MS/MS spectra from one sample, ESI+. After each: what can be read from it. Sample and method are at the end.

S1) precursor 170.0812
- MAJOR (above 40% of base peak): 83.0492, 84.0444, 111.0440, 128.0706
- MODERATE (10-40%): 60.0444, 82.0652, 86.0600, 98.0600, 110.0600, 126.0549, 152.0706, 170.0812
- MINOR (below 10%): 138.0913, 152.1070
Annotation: Ion formula C8H12NO3+; adduct and structure open. May be an in-source fragment. Estimated probability 1.00. Eluted at 1.3 min.
Peak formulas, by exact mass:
170.0812 C8H12NO3+ precursor
152.0706 C8H10NO2+ loss of H2O
128.0706 C6H10NO2+ loss of C2H2O
126.0549 C6H8NO2+ loss of C2H4O
111.0440 C6H7O2+ loss of C2H5NO
110.0600 C6H8NO+ loss of C2H4O2
98.0600 C5H8NO+ loss of C3H4O2
86.0600 C4H8NO+ loss of C4H4O2
84.0444 C4H6NO+ loss of C4H6O2
83.0492 C5H7O+ loss of C3H5NO2
82.0652 C5H8N+ loss of C3H4O3
60.0444 C2H6NO+

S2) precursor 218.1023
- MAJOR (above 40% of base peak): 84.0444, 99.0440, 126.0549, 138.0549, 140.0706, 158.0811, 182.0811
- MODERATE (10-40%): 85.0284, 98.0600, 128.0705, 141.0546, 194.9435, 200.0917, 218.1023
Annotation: Ion formula C9H16NO5+; adduct and structure open. May be an in-source fragment. Estimated probability 1.00. Eluted at 1.3 min.
Peak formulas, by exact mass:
218.1023 C9H16NO5+ precursor
200.0917 C9H14NO4+ loss of H2O
182.0811 C9H12NO3+ loss of 2 H2O
158.0811 C7H12NO3+ loss of C2H4O2
141.0546 C7H9O3+ loss of C2H7NO2
140.0706 C7H10NO2+ loss of C2H6O3
138.0549 C7H8NO2+ loss of C2H8O3
128.0705 C6H10NO2+ loss of C3H6O3
126.0549 C6H8NO2+ loss of C3H8O3
99.0440 C5H7O2+
98.0600 C5H8NO+
85.0284 C4H5O2+
84.0444 C4H6NO+

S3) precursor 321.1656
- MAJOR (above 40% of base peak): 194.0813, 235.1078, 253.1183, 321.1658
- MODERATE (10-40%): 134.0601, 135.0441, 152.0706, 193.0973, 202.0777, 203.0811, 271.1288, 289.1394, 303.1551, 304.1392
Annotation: Ion C13H25N2O7+, likely [M+H]+ of C13H24N2O7; structure open. Estimated probability 0.88. Eluted at 1.3 min.
Peak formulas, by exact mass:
321.1658 C13H25N2O7+ precursor
304.1392 C13H22NO7+ loss of NH3
303.1551 C13H23N2O6+ loss of H2O
289.1394 C12H21N2O6+ loss of CH4O
271.1288 C12H19N2O5+ loss of CH6O2
253.1183 C12H17N2O4+ loss of CH8O3
235.1078 C12H15N2O3+ loss of CH10O4
194.0813 C10H12NO3+
193.0973 C10H13N2O2+
152.0706 C8H10NO2+
135.0441 C8H7O2+
134.0601 C8H8NO+

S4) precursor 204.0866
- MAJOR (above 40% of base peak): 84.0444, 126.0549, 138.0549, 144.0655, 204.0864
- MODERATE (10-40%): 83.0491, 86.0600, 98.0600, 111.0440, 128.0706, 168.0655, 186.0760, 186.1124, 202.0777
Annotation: Ion formula C8H14NO5+; adduct and structure open. Estimated probability 1.00. Eluted at 1.3 min.
Peak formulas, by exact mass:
204.0864 C8H14NO5+ precursor
186.0760 C8H12NO4+ loss of H2O
168.0655 C8H10NO3+ loss of 2 H2O
144.0655 C6H10NO3+ loss of C2H4O2
138.0549 C7H8NO2+ loss of CH6O3
128.0706 C6H10NO2+ loss of C2H4O3
126.0549 C6H8NO2+ loss of C2H6O3
111.0440 C6H7O2+ loss of C2H7NO3
98.0600 C5H8NO+
86.0600 C4H8NO+
84.0444 C4H6NO+
83.0491 C5H7O+

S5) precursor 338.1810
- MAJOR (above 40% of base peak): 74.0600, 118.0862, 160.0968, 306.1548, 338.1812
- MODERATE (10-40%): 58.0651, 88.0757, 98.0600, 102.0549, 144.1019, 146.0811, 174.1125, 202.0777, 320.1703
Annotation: Ion formula C14H28NO8+; adduct and structure open. Estimated probability 1.00. Eluted at 1.3 min.
Peak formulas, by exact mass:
338.1812 C14H28NO8+ precursor
320.1703 C14H26NO7+ loss of H2O
306.1548 C13H24NO7+ loss of CH4O
174.1125 C8H16NO3+
160.0968 C7H14NO3+
146.0811 C6H12NO3+
144.1019 C7H14NO2+
118.0862 C5H12NO2+
102.0549 C4H8NO2+
98.0600 C5H8NO+
88.0757 C4H10NO+
74.0600 C3H8NO+
58.0651 C3H8N+

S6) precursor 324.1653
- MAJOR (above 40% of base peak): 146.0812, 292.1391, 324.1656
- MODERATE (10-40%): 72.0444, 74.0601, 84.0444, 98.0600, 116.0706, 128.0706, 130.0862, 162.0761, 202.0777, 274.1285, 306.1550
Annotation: Ion formula C13H26NO8+; adduct and structure open. Likely class: Organooxygen compounds. Estimated probability 0.99. Eluted at 1.3 min.
Peak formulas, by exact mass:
324.1656 C13H26NO8+ precursor
306.1550 C13H24NO7+ loss of H2O
292.1391 C12H22NO7+ loss of CH4O
274.1285 C12H20NO6+ loss of CH6O2
162.0761 C6H12NO4+
146.0812 C6H12NO3+
130.0862 C6H12NO2+
128.0706 C6H10NO2+
116.0706 C5H10NO2+
98.0600 C5H8NO+
84.0444 C4H6NO+
74.0601 C3H8NO+
72.0444 C3H6NO+

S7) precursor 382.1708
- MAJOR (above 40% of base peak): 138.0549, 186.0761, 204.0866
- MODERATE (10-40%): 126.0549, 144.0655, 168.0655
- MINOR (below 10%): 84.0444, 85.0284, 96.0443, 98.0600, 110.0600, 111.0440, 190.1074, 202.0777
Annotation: Ion C15H28NO10+, likely [M+H]+ of C15H27NO10; structure open. Estimated probability 0.98. Eluted at 1.3 min.
Peak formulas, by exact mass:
204.0866 C8H14NO5+
190.1074 C8H16NO4+
186.0761 C8H12NO4+
168.0655 C8H10NO3+
144.0655 C6H10NO3+
138.0549 C7H8NO2+
126.0549 C6H8NO2+
111.0440 C6H7O2+
98.0600 C5H8NO+
84.0444 C4H6NO+

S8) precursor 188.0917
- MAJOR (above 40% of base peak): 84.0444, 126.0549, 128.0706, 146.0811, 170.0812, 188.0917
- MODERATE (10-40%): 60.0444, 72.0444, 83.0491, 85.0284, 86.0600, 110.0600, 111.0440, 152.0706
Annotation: Ion formula C8H14NO4+; adduct and structure open. May be an in-source fragment. Estimated probability 1.00. Eluted at 1.4 min.
Peak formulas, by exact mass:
188.0917 C8H14NO4+ precursor
170.0812 C8H12NO3+ loss of H2O
152.0706 C8H10NO2+ loss of 2 H2O
146.0811 C6H12NO3+ loss of C2H2O
128.0706 C6H10NO2+ loss of C2H4O2
126.0549 C6H8NO2+ loss of C2H6O2
111.0440 C6H7O2+ loss of C2H7NO2
110.0600 C6H8NO+ loss of C2H6O3
86.0600 C4H8NO+
85.0284 C4H5O2+
84.0444 C4H6NO+
83.0491 C5H7O+
72.0444 C3H6NO+
60.0444 C2H6NO+

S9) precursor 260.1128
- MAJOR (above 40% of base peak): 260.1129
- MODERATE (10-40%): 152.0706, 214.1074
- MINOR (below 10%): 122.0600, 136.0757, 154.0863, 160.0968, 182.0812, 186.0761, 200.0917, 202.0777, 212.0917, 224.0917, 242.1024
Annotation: Ion C11H18NO6+, likely [M+H]+ of C11H17NO6; structure open. Estimated probability 0.97. Eluted at 1.4 min.
Peak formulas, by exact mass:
260.1129 C11H18NO6+ precursor
242.1024 C11H16NO5+ loss of H2O
224.0917 C11H14NO4+ loss of 2 H2O
214.1074 C10H16NO4+ loss of CH2O2
212.0917 C10H14NO4+ loss of CH4O2
200.0917 C9H14NO4+ loss of C2H4O2
186.0761 C8H12NO4+ loss of C3H6O2
182.0812 C9H12NO3+ loss of C2H6O3
160.0968 C7H14NO3+
154.0863 C8H12NO2+
152.0706 C8H10NO2+
136.0757 C8H10NO+
122.0600 C7H8NO+

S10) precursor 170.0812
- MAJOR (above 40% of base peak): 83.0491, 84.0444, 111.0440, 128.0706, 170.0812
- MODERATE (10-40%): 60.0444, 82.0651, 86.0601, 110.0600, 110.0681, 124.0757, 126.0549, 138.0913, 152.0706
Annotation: Ion formula C8H12NO3+; adduct and structure open. May be an in-source fragment. Estimated probability 1.00. Eluted at 1.4 min.
Peak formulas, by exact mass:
170.0812 C8H12NO3+ precursor
152.0706 C8H10NO2+ loss of H2O
128.0706 C6H10NO2+ loss of C2H2O
126.0549 C6H8NO2+ loss of C2H4O
124.0757 C7H10NO+ loss of CH2O2
111.0440 C6H7O2+ loss of C2H5NO
110.0600 C6H8NO+ loss of C2H4O2
86.0601 C4H8NO+ loss of C4H4O2
84.0444 C4H6NO+ loss of C4H6O2
83.0491 C5H7O+ loss of C3H5NO2
82.0651 C5H8N+ loss of C3H4O3
60.0444 C2H6NO+

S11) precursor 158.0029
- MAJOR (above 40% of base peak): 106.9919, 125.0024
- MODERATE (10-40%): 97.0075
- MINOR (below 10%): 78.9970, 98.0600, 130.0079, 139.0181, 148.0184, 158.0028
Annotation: Not annotated. Eluted at 1.4 min.

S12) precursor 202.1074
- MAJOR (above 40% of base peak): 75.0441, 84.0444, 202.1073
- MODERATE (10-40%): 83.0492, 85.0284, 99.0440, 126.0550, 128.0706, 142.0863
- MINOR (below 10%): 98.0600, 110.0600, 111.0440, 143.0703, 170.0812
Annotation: Ion formula C9H16NO4+; adduct and structure open. Estimated probability 1.00. Eluted at 1.4 min.
Peak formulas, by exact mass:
202.1073 C9H16NO4+ precursor
170.0812 C8H12NO3+ loss of CH4O
143.0703 C7H11O3+ loss of C2H5NO
142.0863 C7H12NO2+ loss of C2H4O2
128.0706 C6H10NO2+ loss of C3H6O2
126.0550 C6H8NO2+ loss of C3H8O2
111.0440 C6H7O2+ loss of C3H9NO2
110.0600 C6H8NO+ loss of C3H8O3
99.0440 C5H7O2+
98.0600 C5H8NO+
85.0284 C4H5O2+
84.0444 C4H6NO+
83.0492 C5H7O+
75.0441 C3H7O2+

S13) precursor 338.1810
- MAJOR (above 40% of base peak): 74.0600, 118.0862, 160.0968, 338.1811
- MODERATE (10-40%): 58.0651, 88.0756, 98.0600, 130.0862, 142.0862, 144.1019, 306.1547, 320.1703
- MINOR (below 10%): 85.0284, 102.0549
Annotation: Ion formula C14H28NO8+; adduct and structure open. Likely class: Organooxygen compounds. Estimated probability 1.00. Eluted at 1.4 min.
Peak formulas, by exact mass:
338.1811 C14H28NO8+ precursor
320.1703 C14H26NO7+ loss of H2O
306.1547 C13H24NO7+ loss of CH4O
160.0968 C7H14NO3+
144.1019 C7H14NO2+
142.0862 C7H12NO2+
130.0862 C6H12NO2+
118.0862 C5H12NO2+
102.0549 C4H8NO2+
98.0600 C5H8NO+
88.0756 C4H10NO+
85.0284 C4H5O2+
74.0600 C3H8NO+
58.0651 C3H8N+

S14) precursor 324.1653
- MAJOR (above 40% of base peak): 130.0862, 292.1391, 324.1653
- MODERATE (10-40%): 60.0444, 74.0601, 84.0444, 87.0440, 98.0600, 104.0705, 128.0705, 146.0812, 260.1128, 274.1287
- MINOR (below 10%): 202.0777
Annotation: Ion formula C13H26NO8+; adduct and structure open. Estimated probability 1.00. Eluted at 1.4 min.
Peak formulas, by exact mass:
324.1653 C13H26NO8+ precursor
292.1391 C12H22NO7+ loss of CH4O
274.1287 C12H20NO6+ loss of CH6O2
260.1128 C11H18NO6+ loss of C2H8O2
146.0812 C6H12NO3+
130.0862 C6H12NO2+
128.0705 C6H10NO2+
104.0705 C4H10NO2+
98.0600 C5H8NO+
87.0440 C4H7O2+
84.0444 C4H6NO+
74.0601 C3H8NO+
60.0444 C2H6NO+

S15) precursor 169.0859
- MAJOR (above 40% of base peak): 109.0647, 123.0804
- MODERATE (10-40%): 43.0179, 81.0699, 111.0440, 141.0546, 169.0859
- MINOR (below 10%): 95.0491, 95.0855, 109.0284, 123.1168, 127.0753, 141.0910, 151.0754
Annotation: Ion C9H13O3+, likely [M+H]+ of C9H12O3; structure open. Estimated probability 0.81. Eluted at 1.4 min.
Peak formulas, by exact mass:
169.0859 C9H13O3+ precursor
151.0754 C9H11O2+ loss of H2O
141.0910 C8H13O2+ loss of CO
141.0546 C7H9O3+ loss of C2H4
127.0753 C7H11O2+ loss of C2H2O
111.0440 C6H7O2+ loss of C3H6O
109.0647 C7H9O+ loss of C2H4O2
109.0284 C6H5O2+ loss of C3H8O
95.0855 C7H11+ loss of C2H2O3
95.0491 C6H7O+ loss of C3H6O2
81.0699 C6H9+ loss of C3H4O3
43.0179 C2H3O+
Candidates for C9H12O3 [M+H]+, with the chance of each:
3-methyl-2-(3-oxobutyl)-2H-furan-5-one, CC(=O)CCC1OC(=O)C=C1C, p=27%
3,5-dimethyl-5-(2-oxopropyl)furan-2-one, CC(=O)CC1(C)C=C(C)C(=O)O1, p=14%
CC(=O)CCC1=C(C)COC1=O (in silico), p=5%
not listed, p=54%

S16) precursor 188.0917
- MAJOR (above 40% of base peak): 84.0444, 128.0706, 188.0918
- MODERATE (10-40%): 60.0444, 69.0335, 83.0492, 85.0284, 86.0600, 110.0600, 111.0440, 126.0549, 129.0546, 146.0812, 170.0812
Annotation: Ion formula C8H14NO4+; adduct and structure open. Estimated probability 1.00. Eluted at 1.5 min.
Peak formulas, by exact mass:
188.0918 C8H14NO4+ precursor
170.0812 C8H12NO3+ loss of H2O
146.0812 C6H12NO3+ loss of C2H2O
129.0546 C6H9O3+ loss of C2H5NO
128.0706 C6H10NO2+ loss of C2H4O2
126.0549 C6H8NO2+ loss of C2H6O2
111.0440 C6H7O2+ loss of C2H7NO2
110.0600 C6H8NO+ loss of C2H6O3
86.0600 C4H8NO+
85.0284 C4H5O2+
84.0444 C4H6NO+
83.0492 C5H7O+
69.0335 C4H5O+
60.0444 C2H6NO+

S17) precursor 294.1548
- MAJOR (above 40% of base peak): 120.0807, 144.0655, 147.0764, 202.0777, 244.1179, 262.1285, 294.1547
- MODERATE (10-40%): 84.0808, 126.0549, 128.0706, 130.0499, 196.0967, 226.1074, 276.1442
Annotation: Ion C12H24NO7+, likely [M+H]+ of C12H23NO7; structure open. Estimated probability 0.93. Eluted at 1.5 min.
Peak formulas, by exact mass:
294.1547 C12H24NO7+ precursor
276.1442 C12H22NO6+ loss of H2O
262.1285 C11H20NO6+ loss of CH4O
244.1179 C11H18NO5+ loss of CH6O2
226.1074 C11H16NO4+ loss of CH8O3
196.0967 C10H14NO3+ loss of C2H10O4
144.0655 C6H10NO3+
130.0499 C5H8NO3+
128.0706 C6H10NO2+
126.0549 C6H8NO2+
120.0807 C8H10N+
84.0808 C5H10N+

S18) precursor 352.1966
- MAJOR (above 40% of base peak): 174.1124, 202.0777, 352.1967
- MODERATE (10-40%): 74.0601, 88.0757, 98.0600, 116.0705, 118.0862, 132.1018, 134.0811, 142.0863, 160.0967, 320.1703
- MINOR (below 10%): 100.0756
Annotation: Ion C15H30NO8+, likely [M+H]+ of C15H29NO8; structure open. Estimated probability 0.98. Eluted at 1.5 min.
Peak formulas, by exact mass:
352.1967 C15H30NO8+ precursor
320.1703 C14H26NO7+ loss of CH4O
174.1124 C8H16NO3+
160.0967 C7H14NO3+
142.0863 C7H12NO2+
134.0811 C5H12NO3+
132.1018 C6H14NO2+
118.0862 C5H12NO2+
116.0705 C5H10NO2+
100.0756 C5H10NO+
98.0600 C5H8NO+
88.0757 C4H10NO+
74.0601 C3H8NO+

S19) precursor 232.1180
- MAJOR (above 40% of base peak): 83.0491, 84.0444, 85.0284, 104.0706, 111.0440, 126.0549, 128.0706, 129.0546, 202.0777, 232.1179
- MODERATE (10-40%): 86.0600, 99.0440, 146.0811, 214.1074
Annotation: Ion formula C10H18NO5+; adduct and structure open. Estimated probability 1.00. Eluted at 1.5 min.
Peak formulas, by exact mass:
232.1179 C10H18NO5+ precursor
214.1074 C10H16NO4+ loss of H2O
146.0811 C6H12NO3+ loss of C4H6O2
129.0546 C6H9O3+
128.0706 C6H10NO2+
126.0549 C6H8NO2+
111.0440 C6H7O2+
104.0706 C4H10NO2+
99.0440 C5H7O2+
86.0600 C4H8NO+
85.0284 C4H5O2+
84.0444 C4H6NO+
83.0491 C5H7O+

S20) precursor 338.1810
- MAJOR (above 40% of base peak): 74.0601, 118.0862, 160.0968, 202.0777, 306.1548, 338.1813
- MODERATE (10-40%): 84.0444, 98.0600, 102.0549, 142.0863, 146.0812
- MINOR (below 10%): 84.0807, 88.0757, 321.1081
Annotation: Ion formula C14H28NO8+; adduct and structure open. Estimated probability 1.00. Eluted at 1.5 min.
Peak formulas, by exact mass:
338.1813 C14H28NO8+ precursor
306.1548 C13H24NO7+ loss of CH4O
160.0968 C7H14NO3+
146.0812 C6H12NO3+
142.0863 C7H12NO2+
118.0862 C5H12NO2+
102.0549 C4H8NO2+
98.0600 C5H8NO+
88.0757 C4H10NO+
84.0807 C5H10N+
84.0444 C4H6NO+
74.0601 C3H8NO+

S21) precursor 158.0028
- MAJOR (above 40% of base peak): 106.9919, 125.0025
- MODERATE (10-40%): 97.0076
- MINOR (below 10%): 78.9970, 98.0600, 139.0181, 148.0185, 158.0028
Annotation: No confident match or formula. Eluted at 1.5 min.

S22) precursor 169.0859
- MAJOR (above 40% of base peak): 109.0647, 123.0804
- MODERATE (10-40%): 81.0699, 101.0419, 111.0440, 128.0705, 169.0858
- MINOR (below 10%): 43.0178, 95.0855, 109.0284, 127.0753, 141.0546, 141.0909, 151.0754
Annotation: Ion C9H13O3+, likely [M+H]+ of C9H12O3; structure open. Estimated probability 0.81. Eluted at 1.6 min.
Peak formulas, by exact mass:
169.0858 C9H13O3+ precursor
151.0754 C9H11O2+ loss of H2O
141.0909 C8H13O2+ loss of CO
141.0546 C7H9O3+ loss of C2H4
127.0753 C7H11O2+ loss of C2H2O
111.0440 C6H7O2+ loss of C3H6O
109.0647 C7H9O+ loss of C2H4O2
109.0284 C6H5O2+ loss of C3H8O
95.0855 C7H11+ loss of C2H2O3
81.0699 C6H9+ loss of C3H4O3
43.0178 C2H3O+
Candidates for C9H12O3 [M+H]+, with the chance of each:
3-methyl-2-(3-oxobutyl)-2H-furan-5-one, CC(=O)CCC1OC(=O)C=C1C, p=27%
3,5-dimethyl-5-(2-oxopropyl)furan-2-one, CC(=O)CC1(C)C=C(C)C(=O)O1, p=14%
CC(=O)CCC1=C(C)COC1=O (in silico), p=5%
not listed, p=54%

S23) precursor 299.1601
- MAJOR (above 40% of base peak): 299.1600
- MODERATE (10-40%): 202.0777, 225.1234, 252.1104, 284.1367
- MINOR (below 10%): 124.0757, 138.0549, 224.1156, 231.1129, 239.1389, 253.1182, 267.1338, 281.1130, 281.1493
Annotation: Ion C14H23N2O5+, likely [M+H]+ of C14H22N2O5; structure open. Estimated probability 0.94. Eluted at 1.6 min.
Peak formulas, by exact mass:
299.1600 C14H23N2O5+ precursor
284.1367 C13H20N2O5+•
281.1493 C14H21N2O4+ loss of H2O
267.1338 C13H19N2O4+ loss of CH4O
253.1182 C12H17N2O4+ loss of C2H6O
252.1104 C12H16N2O4+•
239.1389 C12H19N2O3+ loss of C2H4O2
231.1129 C13H15N2O2+ loss of CH8O3
225.1234 C11H17N2O3+ loss of C3H6O2
224.1156 C11H16N2O3+•
138.0549 C7H8NO2+
124.0757 C7H10NO+

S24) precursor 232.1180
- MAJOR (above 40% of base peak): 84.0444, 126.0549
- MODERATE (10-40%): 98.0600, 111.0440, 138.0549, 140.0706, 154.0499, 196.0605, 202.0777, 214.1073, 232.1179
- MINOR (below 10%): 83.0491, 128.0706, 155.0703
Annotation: Ion formula C10H18NO5+; adduct and structure open. Estimated probability 1.00. Eluted at 1.6 min.
Peak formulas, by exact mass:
232.1179 C10H18NO5+ precursor
214.1073 C10H16NO4+ loss of H2O
155.0703 C8H11O3+ loss of C2H7NO2
154.0499 C7H8NO3+ loss of C3H10O2
140.0706 C7H10NO2+ loss of C3H8O3
138.0549 C7H8NO2+ loss of C3H10O3
128.0706 C6H10NO2+
126.0549 C6H8NO2+
111.0440 C6H7O2+
98.0600 C5H8NO+
84.0444 C4H6NO+
83.0491 C5H7O+

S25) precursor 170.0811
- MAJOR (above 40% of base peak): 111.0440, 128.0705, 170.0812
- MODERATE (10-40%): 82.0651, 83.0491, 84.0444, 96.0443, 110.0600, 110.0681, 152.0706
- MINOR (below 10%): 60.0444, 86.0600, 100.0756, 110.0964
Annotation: Ion formula C8H12NO3+; adduct and structure open. Estimated probability 1.00. Eluted at 1.6 min.
Peak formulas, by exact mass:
170.0812 C8H12NO3+ precursor
152.0706 C8H10NO2+ loss of H2O
128.0705 C6H10NO2+ loss of C2H2O
111.0440 C6H7O2+ loss of C2H5NO
110.0600 C6H8NO+ loss of C2H4O2
100.0756 C5H10NO+ loss of C3H2O2
96.0443 C5H6NO+ loss of C3H6O2
86.0600 C4H8NO+ loss of C4H4O2
84.0444 C4H6NO+ loss of C4H6O2
83.0491 C5H7O+ loss of C3H5NO2
82.0651 C5H8N+ loss of C3H4O3
60.0444 C2H6NO+

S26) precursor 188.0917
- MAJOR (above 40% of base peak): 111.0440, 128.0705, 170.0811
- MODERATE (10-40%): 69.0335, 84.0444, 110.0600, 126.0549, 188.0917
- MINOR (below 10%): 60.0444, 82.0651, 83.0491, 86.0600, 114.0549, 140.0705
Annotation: Ion formula C8H14NO4+; adduct and structure open. Likely class: Organooxygen compounds. Estimated probability 1.00. Eluted at 1.7 min.
Peak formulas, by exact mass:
188.0917 C8H14NO4+ precursor
170.0811 C8H12NO3+ loss of H2O
140.0705 C7H10NO2+ loss of CH4O2
128.0705 C6H10NO2+ loss of C2H4O2
126.0549 C6H8NO2+ loss of C2H6O2
114.0549 C5H8NO2+ loss of C3H6O2
111.0440 C6H7O2+ loss of C2H7NO2
110.0600 C6H8NO+ loss of C2H6O3
86.0600 C4H8NO+
84.0444 C4H6NO+
83.0491 C5H7O+
82.0651 C5H8N+
69.0335 C4H5O+
60.0444 C2H6NO+

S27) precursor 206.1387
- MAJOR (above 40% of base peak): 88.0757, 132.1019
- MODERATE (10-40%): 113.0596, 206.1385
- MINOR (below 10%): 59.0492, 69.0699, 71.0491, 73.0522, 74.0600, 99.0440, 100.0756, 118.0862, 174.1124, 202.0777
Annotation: Ion formula C9H20NO4+; adduct and structure open. Estimated probability 0.99. Eluted at 1.7 min.
Peak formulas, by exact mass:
206.1385 C9H20NO4+ precursor
174.1124 C8H16NO3+ loss of CH4O
132.1019 C6H14NO2+ loss of C3H6O2
118.0862 C5H12NO2+ loss of C4H8O2
113.0596 C6H9O2+ loss of C3H11NO2
100.0756 C5H10NO+
99.0440 C5H7O2+
88.0757 C4H10NO+
74.0600 C3H8NO+
59.0492 C3H7O+

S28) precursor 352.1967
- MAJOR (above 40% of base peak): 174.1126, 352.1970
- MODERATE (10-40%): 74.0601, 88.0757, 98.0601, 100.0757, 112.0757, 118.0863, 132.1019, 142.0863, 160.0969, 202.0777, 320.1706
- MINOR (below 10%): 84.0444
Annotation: Ion C15H30NO8+, likely [M+H]+ of C15H29NO8; structure open. Likely class: Organooxygen compounds. Estimated probability 0.95. Eluted at 1.7 min.
Peak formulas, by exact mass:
352.1970 C15H30NO8+ precursor
320.1706 C14H26NO7+ loss of CH4O
174.1126 C8H16NO3+
160.0969 C7H14NO3+
142.0863 C7H12NO2+
132.1019 C6H14NO2+
118.0863 C5H12NO2+
112.0757 C6H10NO+
100.0757 C5H10NO+
98.0601 C5H8NO+
88.0757 C4H10NO+
84.0444 C4H6NO+
74.0601 C3H8NO+

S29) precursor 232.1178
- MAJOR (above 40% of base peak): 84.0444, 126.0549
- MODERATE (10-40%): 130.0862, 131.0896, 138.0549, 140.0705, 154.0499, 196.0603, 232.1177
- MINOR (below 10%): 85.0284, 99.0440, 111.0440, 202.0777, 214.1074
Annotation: Ion formula C10H18NO5+; adduct and structure open. Estimated probability 1.00. Eluted at 1.7 min.
Peak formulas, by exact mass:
232.1177 C10H18NO5+ precursor
214.1074 C10H16NO4+ loss of H2O
154.0499 C7H8NO3+ loss of C3H10O2
140.0705 C7H10NO2+ loss of C3H8O3
138.0549 C7H8NO2+ loss of C3H10O3
130.0862 C6H12NO2+
126.0549 C6H8NO2+
111.0440 C6H7O2+
99.0440 C5H7O2+
85.0284 C4H5O2+
84.0444 C4H6NO+

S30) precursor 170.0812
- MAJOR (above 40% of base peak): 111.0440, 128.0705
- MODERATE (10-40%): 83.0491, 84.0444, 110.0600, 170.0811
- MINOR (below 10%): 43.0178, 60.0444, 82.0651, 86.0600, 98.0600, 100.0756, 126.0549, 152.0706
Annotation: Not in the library, but it fragments like 2-Acetamidophenol (CC(=O)Nc1ccccc1O) offset by +18.0106 = +H2O. 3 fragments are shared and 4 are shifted. Ion formula C8H12NO3+. Likely change: water added: a hydrated form, or a less dehydrated ion of the same compound. The formula is firmer than the structure. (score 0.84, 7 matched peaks) Co-elutes with S26, which gives this ion as a fragment: possibly formed in the source. Eluted at 1.7 min.
Peak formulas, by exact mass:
170.0811 C8H12NO3+ precursor
152.0706 C8H10NO2+ loss of H2O
128.0705 C6H10NO2+ loss of C2H2O
111.0440 C6H7O2+ loss of C2H5NO
110.0600 C6H8NO+ loss of C2H4O2
100.0756 C5H10NO+ loss of C3H2O2
98.0600 C5H8NO+ loss of C3H4O2
83.0491 C5H7O+ loss of C3H5NO2
82.0651 C5H8N+ loss of C3H4O3

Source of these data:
Source given for the study: environmental samples
Method: laboratory 19
Material: algae extract 5% in marine DOM
Extract: PPL solid-phase extraction
Dataset: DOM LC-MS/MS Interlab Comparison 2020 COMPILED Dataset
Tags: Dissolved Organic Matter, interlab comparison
